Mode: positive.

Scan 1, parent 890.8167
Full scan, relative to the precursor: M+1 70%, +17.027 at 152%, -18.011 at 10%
95.085 37 C7H11+
97.101 26 C7H13+
107.086 6 C8H11+
109.101 23 C8H13+
111.117 10 C8H15+
121.101 16 C9H13+
123.116 14 C9H15+
135.117 20 C10H15+
137.133 7
149.133 11 C11H17+
575.505 12
577.519 84 C37H69O4+
578.522 7
589.518 31 C38H69O4+
591.534 55 C38H71O4+
592.538 6
603.533 57 C39H71O4+
604.542 13 C39H72O4+•
605.550 100 C39H73O4+
606.554 8
617.549 15 C40H73O4+
631.567 10
Lipid: TG 53:2 (C56H104O6, [M+NH4]+). RT = 21.4 min Energy setting: 30.

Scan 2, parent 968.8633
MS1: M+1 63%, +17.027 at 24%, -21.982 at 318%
105.070 22 C8H9+
107.085 30 C8H11+
109.101 39 C8H13+
119.085 19 C9H11+
121.101 32 C9H13+
123.117 15 C9H15+
131.085 20 C10H11+
133.102 15 C10H13+
135.116 26 C10H15+
161.133 23 C12H17+
175.147 17 C13H19+
287.237 21 C20H31O+
611.502 26 C40H67O4+
625.517 22 C41H69O4+
639.546 15
641.555 26
645.582 40
647.594 100 C42H79O4+
648.607 14 C45H78NO+
655.565 63 C43H75O4+
669.581 37 C44H77O4+
683.603 23
The ion is C62H114NO6+. Likely class: Glycerolipids. RT = 21.3 min Energy setting: 30.

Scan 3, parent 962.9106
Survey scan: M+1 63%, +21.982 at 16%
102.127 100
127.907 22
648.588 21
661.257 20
The ion is C61H120NO6+. Likely class: Glycerolipids. RT = 21.5 min Energy setting: 30.

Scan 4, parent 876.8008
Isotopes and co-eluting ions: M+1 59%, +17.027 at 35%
95.085 22 C7H11+
97.101 14 C7H13+
109.101 16 C8H13+
111.117 6 C8H15+
121.101 4 C9H13+
123.117 10 C9H15+
135.117 5 C10H15+
137.132 6 C10H17+
151.148 3
265.252 6 C18H33O+
563.503 11 C36H67O4+
564.505 5
565.515 10
576.505 4
577.516 11
579.534 50 C37H71O4+
580.538 5
591.534 100 C38H71O4+
592.537 22
593.543 11
605.548 10 C39H73O4+
619.565 13 C40H75O4+
Ion formula probably C55H106NO6+. RT = 21.3 min Energy setting: 30.

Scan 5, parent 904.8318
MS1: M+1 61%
95.085 25 C7H11+
97.101 14 C7H13+
109.101 19 C8H13+
111.117 8 C8H15+
121.101 8 C9H13+
123.117 10 C9H15+
135.117 10 C10H15+
137.132 5 C10H17+
149.132 6 C11H17+
265.252 11 C18H33O+
279.268 5 C19H35O+
575.503 4 C37H67O4+
577.520 6
589.519 15 C38H69O4+
591.535 77 C38H71O4+
603.534 30 C39H71O4+
605.550 100 C39H73O4+
606.554 7
617.550 62 C40H73O4+
618.555 5
619.566 24 C40H75O4+
631.566 7 C41H75O4+
triacylglycerol; TG 54:2; C57H106O6; [M+NH4]+. RT = 21.4 min Energy setting: 30.

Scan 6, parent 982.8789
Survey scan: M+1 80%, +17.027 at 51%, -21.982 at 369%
107.086 26 C8H11+
109.101 25 C8H13+
119.085 30 C9H11+
121.101 23 C9H13+
123.117 20 C9H15+
133.101 26 C10H13+
135.117 20 C10H15+
147.117 18 C11H15+
152.093 18
161.133 24 C12H17+
203.180 22
267.211 15 C20H27+
287.238 31
288.850 16
625.514 18
639.541 33
661.612 100 C43H81O4+
663.633 32
669.586 55
The ion is C63H116NO6+. Likely class: Glycerolipids. RT = 21.5 min Energy setting: 30.

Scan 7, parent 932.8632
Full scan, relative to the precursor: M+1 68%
109.101 22 C8H13+
111.117 9 C8H15+
121.101 12 C9H13+
123.117 13 C9H15+
135.117 12 C10H15+
137.132 6 C10H17+
149.132 7 C11H17+
151.147 5 C11H19+
247.241 5 C18H31+
265.252 12 C18H33O+
575.502 7 C37H67O4+
589.518 31 C38H69O4+
603.535 28 C39H71O4+
605.550 15 C39H73O4+
617.550 31 C40H73O4+
619.565 56 C40H75O4+
631.565 15 C41H75O4+
633.581 100 C41H77O4+
634.583 6
635.595 8 C41H79O4+
645.581 12 C42H77O4+
647.597 33 C42H79O4+
triacylglycerol; TG 56:2; C59H110O6; [M+NH4]+. RT = 21.5 min Energy setting: 30.

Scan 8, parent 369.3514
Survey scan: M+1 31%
81.070 14 C6H9+
95.085 17 C7H11+
97.101 7 C7H13+
109.101 20 C8H13+
111.117 7 C8H15+
121.101 9 C9H13+
123.117 11 C9H15+
135.117 20 C10H15+
147.117 33 C11H15+
149.132 13 C11H17+
161.132 34 C12H17+
163.148 8 C12H19+
175.148 15 C13H19+
189.164 11 C14H21+
201.163 6 C15H21+
203.179 7 C15H23+
215.180 10 C16H23+
243.210 9 C18H27+
257.226 6 C19H29+
259.241 7 C19H31+
287.273 6 C21H35+ loss of C6H10
369.351 100 C27H45+ precursor
The ion is C27H45+. Likely class: Steroids and steroid derivatives. RT = 21.5 min Energy setting: 30.

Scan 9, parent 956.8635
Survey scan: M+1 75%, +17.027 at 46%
107.086 10 C8H11+
109.101 24 C8H13+
111.117 7 C8H15+
121.101 15 C9H13+
123.117 12 C9H15+
135.117 13 C10H15+
137.133 8 C10H17+
149.132 8 C11H17+
163.148 11 C12H19+
243.212 9
353.306 7
599.507 7
613.518 22 C40H69O4+
615.533 15 C40H71O4+
631.567 34
633.581 16 C41H77O4+
635.598 9
643.566 100 C42H75O4+
644.571 8
659.591 14
661.616 23
671.600 11
[M+NH4]+ of TG 58:4, C61H110O6 (rule-based lipid annotation). RT = 21.4 min Energy setting: 30.

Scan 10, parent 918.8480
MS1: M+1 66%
97.101 16 C7H13+
109.101 19 C8H13+
111.117 8 C8H15+
121.101 9 C9H13+
123.117 10 C9H15+
135.117 9 C10H15+
137.132 4 C10H17+
149.132 6 C11H17+
265.253 8 C18H33O+
279.268 6 C19H35O+
589.518 16 C38H69O4+
591.533 4 C38H71O4+
603.534 7 C39H71O4+
605.550 100 C39H73O4+
606.553 10
617.550 54 C40H73O4+
618.554 6
619.565 65 C40H75O4+
620.568 6
631.566 20 C41H75O4+
633.581 21 C41H77O4+
645.581 3
[M+NH4]+ of TG 55:2, C58H108O6 (rule-based lipid annotation). RT = 21.4 min Energy setting: 30.

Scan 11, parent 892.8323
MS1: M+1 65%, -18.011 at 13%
95.085 27 C7H11+
97.101 16 C7H13+
109.101 18 C8H13+
111.117 8 C8H15+
121.101 5 C9H13+
123.117 12 C9H15+
135.117 5 C10H15+
137.132 7 C10H17+
265.252 7 C18H33O+
549.487 5 C35H65O4+
563.503 11 C36H67O4+
577.518 16 C37H69O4+
579.534 31 C37H71O4+
591.534 51 C38H71O4+
592.537 4
593.550 54 C38H73O4+
594.555 4
605.550 100 C39H73O4+
606.554 8
607.564 12 C39H75O4+
619.564 9 C40H75O4+
633.581 16 C41H77O4+
Lipid: TG 53:1 (C56H106O6, [M+NH4]+). RT = 21.4 min Energy setting: 30.

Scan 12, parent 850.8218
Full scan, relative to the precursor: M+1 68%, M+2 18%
95.086 17 C7H11+
97.101 12 C7H13+
99.117 11 C7H15+
109.101 14 C8H13+
113.132 7 C8H17+
127.148 5 C9H19+
549.492 8
551.539 100 C36H71O3+
552.548 9
563.500 49
564.507 6
565.516 11
577.523 6
591.569 52 C39H75O3+
721.693 6
Ion formula probably C54H108NO5+. RT = 21.5 min Energy setting: 30.

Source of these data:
Source: Caenorhabditis elegans
MS platform: Thermo Orbitrap ID-X Tribrid
Sample metadata: time: day 1 adult; material: whole worms (day 1 adults); method: positive mode lipidomics, C18; genotype: wild type; medium: NGM plates with OP50, 51 mM NaCl; sample source: C.Elegans tissue
Dataset: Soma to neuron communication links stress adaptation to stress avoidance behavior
